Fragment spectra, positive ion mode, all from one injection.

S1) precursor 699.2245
699.2211;5.9 precursor / 350.1159;7.7 / 191.0817;9.5 C10H11N2O2+ / 160.0426;100.0 C6H10NO2S+ / 114.0371;38.5 C5H8NS+ / 106.0650;12.9 C7H8N+ / 86.0963;5.0 C5H12N+ / 70.0650;6.7 C4H8N+
Annotation: The ion is C32H39N6O8S2+. Observed at 4.3 min.
Structure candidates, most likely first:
- Ampicillin, CC1(C)SC2C(NC(=O)C(N)c3ccccc3)C(=O)N2C1C(=O)O as [2M+H]+, p=30%
- CC1(C)SC(C(NC(=O)C(N)c2ccccc2)C(=O)NC(C(=O)NC2C(=O)N3C2SC(C)(C)C3C(=O)O)c2ccccc2)NC1C(=O)O as [M+H]+, p=22%
- CC1(C)SC(C2NC(=O)C(c3ccccc3)NC2=O)NC1C(=O)O as [2M+H]+, p=12%
- CC1(C(=O)O)CSC2C(NC(=O)C(N)c3ccccc3)C(=O)N2C1 as [2M+H]+, p=3%
- not listed, p=33%

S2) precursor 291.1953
291.1950;100.0 precursor / 273.1845;42.5 C18H25O2+ (loss of H2O) / 217.1584;26.0 / 135.0803;56.9 C9H11O+ / 131.0854;23.1 C10H11+ / 109.0647;54.3 C7H9O+ / 93.0698;22.6 C7H9+ / 81.0698;25.6 C6H9+ / 79.0541;34.7 C6H7+ / 57.0337;27.8
Annotation: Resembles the [M+H]+ spectrum of FA 18:4;O (m/z 293.2111); the precursor differs by -H2. (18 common, 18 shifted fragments) That gives C18H26O3 ([M+H]+). The formula is firmer than the structure. Observed at 4.3 min.

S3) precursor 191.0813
191.0816;78.8 precursor / 163.0865;13.8 C9H11N2O+ (loss of CO) / 149.0708;28.9 C8H9N2O+ (loss of C2H2O) / 146.0599;47.1 C9H8NO+ (loss of CH3NO) / 118.0650;53.0 C8H8N+ (loss of C2H3NO2) / 113.0345;33.2 C4H5N2O2+ (loss of C6H6) / 106.0651;21.1 C7H8N+ (loss of C3H3NO2) / 104.0494;32.6 C7H6N+ (loss of C3H5NO2) / 85.0395;33.7 C3H5N2O+ / 73.0396;100.0 C2H5N2O+
Annotation: C10H11N2O2+; most likely C10H10N2O2 as [M+H]+. No structure assigned. Observed at 4.3 min.

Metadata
Source: Mus musculus
Mass spectrometer: Q Exactive
Material: cecum
Extract: 70% methanol
Title: BAAT knockout mouse metabolome
